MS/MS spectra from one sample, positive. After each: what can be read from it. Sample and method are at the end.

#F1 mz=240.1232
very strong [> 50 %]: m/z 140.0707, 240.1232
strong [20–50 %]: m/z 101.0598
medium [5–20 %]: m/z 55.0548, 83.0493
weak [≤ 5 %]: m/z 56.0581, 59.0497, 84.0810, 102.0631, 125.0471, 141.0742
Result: Composition C12H18NO4+; not identified further. RT = 76 s.
Fragment ions: 240.1232 precursor | 140.0707 C7H10NO2+ | 101.0598 C5H9O2+ | 83.0493 C5H7O+ | 59.0497 C3H7O+ | 55.0548 C4H7+
Chance of each structure for C12H17NO4 [M+H]+: CCc1c(O)c(=O)ccn1CCCCC(=O)O (in silico), p=17% | not listed, p=83%

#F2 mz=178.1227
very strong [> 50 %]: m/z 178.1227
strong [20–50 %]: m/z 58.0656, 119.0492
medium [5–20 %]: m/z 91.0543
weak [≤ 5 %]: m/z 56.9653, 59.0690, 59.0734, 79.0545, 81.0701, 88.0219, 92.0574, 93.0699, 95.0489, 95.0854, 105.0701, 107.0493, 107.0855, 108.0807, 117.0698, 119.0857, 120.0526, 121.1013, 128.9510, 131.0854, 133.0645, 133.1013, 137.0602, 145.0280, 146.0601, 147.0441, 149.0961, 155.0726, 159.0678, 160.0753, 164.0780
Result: Composition C11H16NO+; not identified further. RT = 128 s.
Fragment ions: 178.1227 precursor | 119.0492 C8H7O+ | 93.0699 C7H9+ | 91.0543 C7H7+ | 81.0701 C6H9+ | 58.0656 C3H8N+
Chance of each structure for C11H16NO [M]+: (2-formylphenyl)methyl-trimethylazanium, C[N+](C)(C)Cc1ccccc1C=O, p=16% | trimethyl(phenacyl)azanium, C[N+](C)(C)CC(=O)c1ccccc1, p=9% | (3-formylphenyl)methyl-trimethylazanium, C[N+](C)(C)Cc1cccc(C=O)c1, p=6% | not listed, p=69%

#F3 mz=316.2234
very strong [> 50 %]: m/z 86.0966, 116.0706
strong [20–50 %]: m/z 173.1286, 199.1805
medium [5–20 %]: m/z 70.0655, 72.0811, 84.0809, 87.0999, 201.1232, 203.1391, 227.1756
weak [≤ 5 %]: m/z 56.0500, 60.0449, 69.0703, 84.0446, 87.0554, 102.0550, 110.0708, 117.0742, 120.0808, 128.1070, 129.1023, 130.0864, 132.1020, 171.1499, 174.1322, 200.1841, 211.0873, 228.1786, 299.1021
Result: Ion C15H30N3O4+, likely [M+H]+ of C15H29N3O4; structure open. RT = 94 s.
Fragment ions: 227.1756 C12H23N2O2+ | 203.1391 C9H19N2O3+ | 201.1232 C9H17N2O3+ | 199.1805 C11H23N2O+ | 173.1286 C8H17N2O2+ | 129.1023 C6H13N2O+ | 116.0706 C5H10NO2+ | 86.0966 C5H12N+ | 84.0809 C5H10N+ | 72.0811 C4H10N+ | 70.0655 C4H8N+

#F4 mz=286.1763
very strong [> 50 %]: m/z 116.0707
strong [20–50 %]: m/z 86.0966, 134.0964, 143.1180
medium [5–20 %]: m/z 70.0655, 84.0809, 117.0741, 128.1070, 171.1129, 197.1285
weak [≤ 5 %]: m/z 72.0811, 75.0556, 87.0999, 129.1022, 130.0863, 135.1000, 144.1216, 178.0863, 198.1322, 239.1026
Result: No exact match. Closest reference: Valylproline, CC(C)C(N)C(=O)N1CCCC1C(=O)O ([M+H]+ 215.1390), shifted by +71.0371 (+C3H5NO). That gives C13H23N3O4 ([M+H]+). The scaffold is a hypothesis. RT = 99 s.
Fragment ions: 143.1180 C7H15N2O+ | 130.0863 C6H12NO2+ | 129.1022 C6H13N2O+ | 116.0707 C5H10NO2+ | 86.0966 C5H12N+ | 84.0809 C5H10N+ | 72.0811 C4H10N+ | 70.0655 C4H8N+

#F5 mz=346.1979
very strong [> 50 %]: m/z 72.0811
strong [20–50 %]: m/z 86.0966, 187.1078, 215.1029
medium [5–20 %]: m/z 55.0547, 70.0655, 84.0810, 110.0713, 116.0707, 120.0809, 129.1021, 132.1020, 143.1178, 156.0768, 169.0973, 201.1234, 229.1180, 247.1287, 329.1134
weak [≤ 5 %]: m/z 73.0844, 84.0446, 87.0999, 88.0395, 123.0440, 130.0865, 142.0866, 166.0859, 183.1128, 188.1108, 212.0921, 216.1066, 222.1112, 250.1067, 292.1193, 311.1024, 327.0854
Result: Ion C15H28N3O6+, likely [M+H]+ of C15H27N3O6; structure open. Class: Polypeptides. RT = 113 s.
Fragment ions: 250.1067 C13H16NO4+ | 247.1287 C10H19N2O5+ | 229.1180 C10H17N2O4+ | 215.1029 C9H15N2O4+ | 201.1234 C9H17N2O3+ | 187.1078 C8H15N2O3+ | 169.0973 C8H13N2O2+ | 156.0768 C6H10N3O2+ | 143.1178 C7H15N2O+ | 132.1020 C6H14NO2+ | 129.1021 C6H13N2O+ | 120.0809 C8H10N+ | 116.0707 C5H10NO2+ | 110.0713 C5H8N3+ | 88.0395 C3H6NO2+ | 86.0966 C5H12N+ | 84.0810 C5H10N+ | 72.0811 C4H10N+ | 70.0655 C4H8N+ | 55.0547 C4H7+
Chance of each structure for C15H27N3O6 [M+H]+: Val-Asp-Ile, CCC(C)C(NC(=O)C(CC(=O)O)NC(=O)C(N)C(C)C)C(=O)O, p=9% | Val-Asp-Leu, CC(C)CC(NC(=O)C(CC(=O)O)NC(=O)C(N)C(C)C)C(=O)O, p=7% | not listed, p=84%

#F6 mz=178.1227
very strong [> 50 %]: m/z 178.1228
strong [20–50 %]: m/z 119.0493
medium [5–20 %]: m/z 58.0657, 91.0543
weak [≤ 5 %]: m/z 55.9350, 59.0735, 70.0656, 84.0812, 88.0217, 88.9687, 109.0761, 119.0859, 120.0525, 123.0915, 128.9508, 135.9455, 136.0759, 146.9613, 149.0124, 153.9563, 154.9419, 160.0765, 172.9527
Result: Composition C11H16NO+; not identified further. RT = 74 s.
Fragment ions: 178.1228 precursor | 136.0759 C8H10NO+ | 119.0493 C8H7O+ | 91.0543 C7H7+ | 58.0657 C3H8N+
Chance of each structure for C11H16NO [M]+: (3-formylphenyl)methyl-trimethylazanium, C[N+](C)(C)Cc1cccc(C=O)c1, p=18% | (2-formylphenyl)methyl-trimethylazanium, C[N+](C)(C)Cc1ccccc1C=O, p=18% | trimethyl(phenacyl)azanium, C[N+](C)(C)CC(=O)c1ccccc1, p=16% | (4-formylphenyl)methyl-trimethylazanium, C[N+](C)(C)Cc1ccc(C=O)cc1, p=4% | not listed, p=44%

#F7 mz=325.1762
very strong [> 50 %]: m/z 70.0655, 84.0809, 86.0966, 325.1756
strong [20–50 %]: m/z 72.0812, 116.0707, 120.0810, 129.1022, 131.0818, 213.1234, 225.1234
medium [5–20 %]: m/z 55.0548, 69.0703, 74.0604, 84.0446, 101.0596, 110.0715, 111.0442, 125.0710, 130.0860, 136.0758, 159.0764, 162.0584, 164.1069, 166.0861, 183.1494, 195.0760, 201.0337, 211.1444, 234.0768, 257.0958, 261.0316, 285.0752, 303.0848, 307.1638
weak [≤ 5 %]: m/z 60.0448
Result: Ion formula probably C16H25N2O5+. RT = 80 s.
Fragment ions: 325.1756 precursor | 307.1638 C16H23N2O4+ | 225.1234 C11H17N2O3+ | 213.1234 C10H17N2O3+ | 211.1444 C11H19N2O2+ | 195.0760 C9H11N2O3+ | 183.1494 C10H19N2O+ | 166.0861 C9H12NO2+ | 164.1069 C10H14NO+ | 159.0764 C6H11N2O3+ | 136.0758 C8H10NO+ | 131.0818 C5H11N2O2+ | 130.0860 C6H12NO2+ | 129.1022 C6H13N2O+ | 125.0710 C6H9N2O+ | 120.0810 C8H10N+ | 116.0707 C5H10NO2+ | 111.0442 C6H7O2+ | 101.0596 C5H9O2+ | 86.0966 C5H12N+ | 84.0809 C5H10N+ | 84.0446 C4H6NO+ | 74.0604 C3H8NO+ | 72.0812 C4H10N+ | 70.0655 C4H8N+ | 69.0703 C5H9+ | 60.0448 C2H6NO+ | 55.0548 C4H7+

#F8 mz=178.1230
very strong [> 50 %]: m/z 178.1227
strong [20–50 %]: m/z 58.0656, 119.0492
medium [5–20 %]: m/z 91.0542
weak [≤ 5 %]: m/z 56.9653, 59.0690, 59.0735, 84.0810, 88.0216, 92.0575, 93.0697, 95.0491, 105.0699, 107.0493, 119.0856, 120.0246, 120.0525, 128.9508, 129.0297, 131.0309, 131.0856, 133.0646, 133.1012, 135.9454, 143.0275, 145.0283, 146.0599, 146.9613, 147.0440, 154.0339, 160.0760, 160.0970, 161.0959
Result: Composition C11H16NO+; not identified further. RT = 118 s.
Fragment ions: 178.1227 precursor | 119.0492 C8H7O+ | 91.0542 C7H7+ | 58.0656 C3H8N+
Chance of each structure for C11H16NO [M]+: (3-formylphenyl)methyl-trimethylazanium, C[N+](C)(C)Cc1cccc(C=O)c1, p=34% | (2-formylphenyl)methyl-trimethylazanium, C[N+](C)(C)Cc1ccccc1C=O, p=27% | trimethyl(phenacyl)azanium, C[N+](C)(C)CC(=O)c1ccccc1, p=16% | (4-formylphenyl)methyl-trimethylazanium, C[N+](C)(C)Cc1ccc(C=O)cc1, p=4% | not listed, p=19%

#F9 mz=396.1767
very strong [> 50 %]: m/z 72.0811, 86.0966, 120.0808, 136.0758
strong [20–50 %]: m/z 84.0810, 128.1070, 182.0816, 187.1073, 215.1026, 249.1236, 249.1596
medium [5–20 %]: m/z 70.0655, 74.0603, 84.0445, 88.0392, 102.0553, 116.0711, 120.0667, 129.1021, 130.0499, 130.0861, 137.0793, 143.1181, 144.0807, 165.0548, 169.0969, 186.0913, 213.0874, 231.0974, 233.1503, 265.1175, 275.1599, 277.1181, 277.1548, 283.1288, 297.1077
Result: Ion C18H26N3O7+, likely [M+H]+ of C18H25N3O7; structure open. Class: Polypeptides. RT = 79 s.
Fragment ions: 297.1077 C13H17N2O6+ | 283.1288 C13H19N2O5+ | 277.1548 C15H21N2O3+ | 277.1181 C14H17N2O4+ | 275.1599 C12H23N2O5+ | 265.1175 C13H17N2O4+ | 249.1596 C14H21N2O2+ | 249.1236 C13H17N2O3+ | 233.1503 C10H21N2O4+ | 231.0974 C9H15N2O5+ | 215.1026 C9H15N2O4+ | 213.0874 C9H13N2O4+ | 187.1073 C8H15N2O3+ | 186.0913 C12H12NO+ | 182.0816 C9H12NO3+ | 169.0969 C8H13N2O2+ | 165.0548 C9H9O3+ | 144.0807 C10H10N+ | 143.1181 C7H15N2O+ | 136.0758 C8H10NO+ | 130.0861 C6H12NO2+ | 130.0499 C5H8NO3+ | 129.1021 C6H13N2O+ | 128.1070 C7H14NO+ | 120.0808 C8H10N+ | 116.0711 C5H10NO2+ | 102.0553 C4H8NO2+ | 88.0392 C3H6NO2+ | 86.0966 C5H12N+ | 84.0810 C5H10N+ | 84.0445 C4H6NO+ | 74.0603 C3H8NO+ | 72.0811 C4H10N+ | 70.0655 C4H8N+
Chance of each structure for C18H25N3O7 [M+H]+: Val-Asp-Tyr, CC(C)C(N)C(=O)NC(CC(=O)O)C(=O)NC(Cc1ccc(O)cc1)C(=O)O, p=49% | not listed, p=51%

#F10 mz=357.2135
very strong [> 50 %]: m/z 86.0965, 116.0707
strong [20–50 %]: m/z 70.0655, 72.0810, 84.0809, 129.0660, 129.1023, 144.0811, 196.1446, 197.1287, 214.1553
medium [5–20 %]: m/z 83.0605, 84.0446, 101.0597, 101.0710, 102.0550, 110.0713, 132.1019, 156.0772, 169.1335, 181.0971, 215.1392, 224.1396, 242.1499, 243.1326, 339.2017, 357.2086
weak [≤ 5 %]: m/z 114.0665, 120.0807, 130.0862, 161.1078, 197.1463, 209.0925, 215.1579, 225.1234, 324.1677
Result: Ion C16H29N4O5+, likely [M+H]+ of C16H28N4O5; structure open. Class: Carboxylic acids and derivatives. RT = 78 s.
Fragment ions: 339.2017 C16H27N4O4+ | 243.1326 C11H19N2O4+ | 242.1499 C11H20N3O3+ | 225.1234 C11H17N2O3+ | 224.1396 C11H18N3O2+ | 215.1392 C10H19N2O3+ | 214.1553 C10H20N3O2+ | 197.1287 C10H17N2O2+ | 196.1446 C10H18N3O+ | 181.0971 C9H13N2O2+ | 169.1335 C9H17N2O+ | 156.0772 C6H10N3O2+ | 144.0811 C10H10N+ | 132.1019 C6H14NO2+ | 129.1023 C6H13N2O+ | 129.0660 C5H9N2O2+ | 116.0707 C5H10NO2+ | 110.0713 C5H8N3+ | 102.0550 C4H8NO2+ | 101.0710 C4H9N2O+ | 101.0597 C5H9O2+ | 86.0965 C5H12N+ | 84.0809 C5H10N+ | 84.0446 C4H6NO+ | 83.0605 C4H7N2+ | 72.0810 C4H10N+ | 70.0655 C4H8N+
Chance of each structure for C16H28N4O5 [M+H]+: Gln-Ile-Pro, CCC(C)C(NC(=O)C(N)CCC(N)=O)C(=O)N1CCCC1C(=O)O, p=14% | Gln-Leu-Pro, CC(C)CC(NC(=O)C(N)CCC(N)=O)C(=O)N1CCCC1C(=O)O, p=8% | not listed, p=78%

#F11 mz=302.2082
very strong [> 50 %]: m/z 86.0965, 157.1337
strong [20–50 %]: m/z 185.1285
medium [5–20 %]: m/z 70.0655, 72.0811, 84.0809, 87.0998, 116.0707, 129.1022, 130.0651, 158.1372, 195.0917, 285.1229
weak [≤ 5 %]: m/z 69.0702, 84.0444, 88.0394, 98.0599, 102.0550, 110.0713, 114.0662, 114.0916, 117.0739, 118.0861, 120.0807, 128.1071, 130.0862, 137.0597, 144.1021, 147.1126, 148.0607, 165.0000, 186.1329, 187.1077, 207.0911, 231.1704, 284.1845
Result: Ion C14H28N3O4+, likely [M+H]+ of C14H27N3O4; structure open. RT = 102 s.
Fragment ions: 185.1285 C9H17N2O2+ | 157.1337 C8H17N2O+ | 137.0597 C8H9O2+ | 130.0651 C9H8N+ | 129.1022 C6H13N2O+ | 118.0861 C5H12NO2+ | 116.0707 C5H10NO2+ | 86.0965 C5H12N+ | 84.0809 C5H10N+ | 72.0811 C4H10N+ | 70.0655 C4H8N+

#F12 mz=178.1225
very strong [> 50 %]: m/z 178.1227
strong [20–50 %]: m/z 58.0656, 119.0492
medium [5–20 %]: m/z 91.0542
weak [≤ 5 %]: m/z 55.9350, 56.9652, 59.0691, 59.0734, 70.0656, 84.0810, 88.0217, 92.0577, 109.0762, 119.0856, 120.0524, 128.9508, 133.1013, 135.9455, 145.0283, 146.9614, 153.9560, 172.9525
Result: Composition C11H16NO+; not identified further. Class: Benzene and substituted derivatives. RT = 95 s.
Fragment ions: 178.1227 precursor | 119.0492 C8H7O+ | 91.0542 C7H7+ | 58.0656 C3H8N+
Chance of each structure for C11H16NO [M]+: (3-formylphenyl)methyl-trimethylazanium, C[N+](C)(C)Cc1cccc(C=O)c1, p=34% | (2-formylphenyl)methyl-trimethylazanium, C[N+](C)(C)Cc1ccccc1C=O, p=27% | trimethyl(phenacyl)azanium, C[N+](C)(C)CC(=O)c1ccccc1, p=16% | (4-formylphenyl)methyl-trimethylazanium, C[N+](C)(C)Cc1ccc(C=O)cc1, p=4% | not listed, p=19%

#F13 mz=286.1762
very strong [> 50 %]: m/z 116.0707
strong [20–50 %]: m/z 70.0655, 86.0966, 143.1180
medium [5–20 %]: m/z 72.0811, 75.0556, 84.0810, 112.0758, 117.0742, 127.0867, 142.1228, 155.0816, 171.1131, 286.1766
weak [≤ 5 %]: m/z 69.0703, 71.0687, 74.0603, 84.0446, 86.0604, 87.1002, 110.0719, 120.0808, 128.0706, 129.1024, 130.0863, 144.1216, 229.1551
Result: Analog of Valylproline (CC(C)C(N)C(=O)N1CCCC1C(=O)O); mass difference +71.0371, +C3H5NO. Formula C13H23N3O4, [M+H]+. The scaffold is a hypothesis. RT = 89 s.
Fragment ions: 286.1766 precursor | 155.0816 C7H11N2O2+ | 143.1180 C7H15N2O+ | 130.0863 C6H12NO2+ | 129.1024 C6H13N2O+ | 127.0867 C6H11N2O+ | 116.0707 C5H10NO2+ | 86.0966 C5H12N+ | 84.0810 C5H10N+ | 84.0446 C4H6NO+ | 74.0603 C3H8NO+ | 72.0811 C4H10N+ | 70.0655 C4H8N+

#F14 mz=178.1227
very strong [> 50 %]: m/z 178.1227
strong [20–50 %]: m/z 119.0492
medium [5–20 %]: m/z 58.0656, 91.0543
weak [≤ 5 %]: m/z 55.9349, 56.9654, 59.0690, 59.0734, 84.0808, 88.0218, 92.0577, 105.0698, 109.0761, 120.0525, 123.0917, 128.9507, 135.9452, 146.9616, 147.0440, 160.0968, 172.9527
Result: Composition C11H16NO+; not identified further. Class: Benzene and substituted derivatives. RT = 84 s.
Fragment ions: 178.1227 precursor | 119.0492 C8H7O+ | 91.0543 C7H7+ | 58.0656 C3H8N+
Chance of each structure for C11H16NO [M]+: (3-formylphenyl)methyl-trimethylazanium, C[N+](C)(C)Cc1cccc(C=O)c1, p=34% | (2-formylphenyl)methyl-trimethylazanium, C[N+](C)(C)Cc1ccccc1C=O, p=27% | trimethyl(phenacyl)azanium, C[N+](C)(C)CC(=O)c1ccccc1, p=16% | (4-formylphenyl)methyl-trimethylazanium, C[N+](C)(C)Cc1ccc(C=O)cc1, p=4% | not listed, p=19%

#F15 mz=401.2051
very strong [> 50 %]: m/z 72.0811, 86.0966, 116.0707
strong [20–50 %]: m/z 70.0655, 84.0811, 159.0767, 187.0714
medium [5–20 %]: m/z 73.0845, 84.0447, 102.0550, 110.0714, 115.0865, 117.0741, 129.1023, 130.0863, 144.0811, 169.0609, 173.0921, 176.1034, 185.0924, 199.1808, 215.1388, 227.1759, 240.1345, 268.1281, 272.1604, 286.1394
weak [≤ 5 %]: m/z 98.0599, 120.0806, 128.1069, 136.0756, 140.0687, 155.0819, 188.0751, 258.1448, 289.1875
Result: Ion C17H29N4O7+, likely [M+H]+ of C17H28N4O7; structure open. RT = 74 s.
Fragment ions: 286.1394 C12H20N3O5+ | 272.1604 C12H22N3O4+ | 268.1281 C12H18N3O4+ | 240.1345 C11H18N3O3+ | 227.1759 C12H23N2O2+ | 215.1388 C10H19N2O3+ | 199.1808 C11H23N2O+ | 187.0714 C7H11N2O4+ | 185.0924 C8H13N2O3+ | 176.1034 C6H14N3O3+ | 173.0921 C7H13N2O3+ | 169.0609 C7H9N2O3+ | 159.0767 C6H11N2O3+ | 144.0811 C10H10N+ | 130.0863 C6H12NO2+ | 129.1023 C6H13N2O+ | 116.0707 C5H10NO2+ | 115.0865 C5H11N2O+ | 110.0714 C5H8N3+ | 102.0550 C4H8NO2+ | 86.0966 C5H12N+ | 84.0811 C5H10N+ | 84.0447 C4H6NO+ | 72.0811 C4H10N+ | 70.0655 C4H8N+
Chance of each structure for C17H28N4O7 [M+H]+: CC(C)C(NC(=O)CNC(=O)C(N)CCC(=O)O)C(=O)N1CCCC1C(=O)O (in silico), p=19% | not listed, p=81%

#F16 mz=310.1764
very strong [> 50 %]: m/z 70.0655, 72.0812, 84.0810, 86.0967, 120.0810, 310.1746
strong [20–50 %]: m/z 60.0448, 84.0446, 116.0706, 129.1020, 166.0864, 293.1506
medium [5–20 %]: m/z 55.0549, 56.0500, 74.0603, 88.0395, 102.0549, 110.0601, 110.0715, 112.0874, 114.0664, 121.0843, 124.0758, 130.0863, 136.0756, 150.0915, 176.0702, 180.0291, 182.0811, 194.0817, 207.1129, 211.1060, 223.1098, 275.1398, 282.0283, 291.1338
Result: Ion formula probably C15H24N3O4+. This ion alone may not settle the call. RT = 72 s.
Fragment ions: 310.1746 precursor | 293.1506 C15H21N2O4+ | 275.1398 C15H19N2O3+ | 207.1129 C11H15N2O2+ | 194.0817 C10H12NO3+ | 182.0811 C9H12NO3+ | 180.0291 C8H6NO4+ | 176.0702 C10H10NO2+ | 166.0864 C9H12NO2+ | 150.0915 C9H12NO+ | 136.0756 C8H10NO+ | 130.0863 C6H12NO2+ | 129.1020 C6H13N2O+ | 124.0758 C7H10NO+ | 120.0810 C8H10N+ | 116.0706 C5H10NO2+ | 114.0664 C4H8N3O+ | 112.0874 C5H10N3+ | 110.0715 C5H8N3+ | 110.0601 C6H8NO+ | 102.0549 C4H8NO2+ | 88.0395 C3H6NO2+ | 86.0967 C5H12N+ | 84.0810 C5H10N+ | 84.0446 C4H6NO+ | 74.0603 C3H8NO+ | 72.0812 C4H10N+ | 70.0655 C4H8N+ | 60.0448 C2H6NO+ | 56.0500 C3H6N+ | 55.0549 C4H7+

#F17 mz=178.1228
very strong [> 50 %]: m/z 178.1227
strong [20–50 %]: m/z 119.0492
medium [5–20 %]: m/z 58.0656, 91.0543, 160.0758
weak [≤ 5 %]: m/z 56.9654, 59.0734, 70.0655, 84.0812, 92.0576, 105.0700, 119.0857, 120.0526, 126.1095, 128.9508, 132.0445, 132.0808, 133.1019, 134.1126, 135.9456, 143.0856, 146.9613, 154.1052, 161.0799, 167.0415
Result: Composition C11H16NO+; not identified further. RT = 106 s.
Fragment ions: 178.1227 precursor | 132.0808 C9H10N+ | 119.0492 C8H7O+ | 91.0543 C7H7+ | 58.0656 C3H8N+
Chance of each structure for C11H16NO [M]+: (3-formylphenyl)methyl-trimethylazanium, C[N+](C)(C)Cc1cccc(C=O)c1, p=34% | (2-formylphenyl)methyl-trimethylazanium, C[N+](C)(C)Cc1ccccc1C=O, p=27% | trimethyl(phenacyl)azanium, C[N+](C)(C)CC(=O)c1ccccc1, p=16% | (4-formylphenyl)methyl-trimethylazanium, C[N+](C)(C)Cc1ccc(C=O)cc1, p=4% | not listed, p=19%

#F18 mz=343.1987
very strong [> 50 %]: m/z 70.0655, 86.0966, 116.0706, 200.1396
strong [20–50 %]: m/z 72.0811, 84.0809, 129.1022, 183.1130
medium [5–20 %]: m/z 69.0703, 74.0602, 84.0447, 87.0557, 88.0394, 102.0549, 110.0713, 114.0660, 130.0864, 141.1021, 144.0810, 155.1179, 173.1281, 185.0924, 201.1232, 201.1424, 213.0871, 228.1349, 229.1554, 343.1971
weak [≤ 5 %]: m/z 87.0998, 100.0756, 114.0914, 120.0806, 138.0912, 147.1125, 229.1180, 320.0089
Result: Ion C15H27N4O5+, likely [M+H]+ of C15H26N4O5; structure open. Class: Carboxylic acids and derivatives. RT = 94 s.
Fragment ions: 343.1971 precursor | 229.1554 C11H21N2O3+ | 229.1180 C10H17N2O4+ | 228.1349 C10H18N3O3+ | 213.0871 C9H13N2O4+ | 201.1232 C9H17N2O3+ | 200.1396 C9H18N3O2+ | 185.0924 C8H13N2O3+ | 183.1130 C9H15N2O2+ | 173.1281 C8H17N2O2+ | 155.1179 C8H15N2O+ | 144.0810 C10H10N+ | 141.1021 C7H13N2O+ | 138.0912 C8H12NO+ | 130.0864 C6H12NO2+ | 129.1022 C6H13N2O+ | 120.0806 C8H10N+ | 116.0706 C5H10NO2+ | 114.0914 C6H12NO+ | 114.0660 C4H8N3O+ | 110.0713 C5H8N3+ | 102.0549 C4H8NO2+ | 100.0756 C5H10NO+ | 88.0394 C3H6NO2+ | 87.0557 C3H7N2O+ | 86.0966 C5H12N+ | 84.0809 C5H10N+ | 84.0447 C4H6NO+ | 74.0602 C3H8NO+ | 72.0811 C4H10N+ | 70.0655 C4H8N+ | 69.0703 C5H9+
Chance of each structure for C15H26N4O5 [M+H]+: Asn-Ile-Pro, CCC(C)C(NC(=O)C(N)CC(N)=O)C(=O)N1CCCC1C(=O)O, p=11% | Asn-Leu-Pro, CC(C)CC(NC(=O)C(N)CC(N)=O)C(=O)N1CCCC1C(=O)O, p=6% | not listed, p=83%

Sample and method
Organism or sample type: Mus musculus
Acquired on: Q Exactive
Study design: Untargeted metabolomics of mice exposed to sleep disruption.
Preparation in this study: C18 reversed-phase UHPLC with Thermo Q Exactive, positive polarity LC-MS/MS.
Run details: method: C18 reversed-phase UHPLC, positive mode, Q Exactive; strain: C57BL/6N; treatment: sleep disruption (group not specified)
Data set: ONR MouseStudy
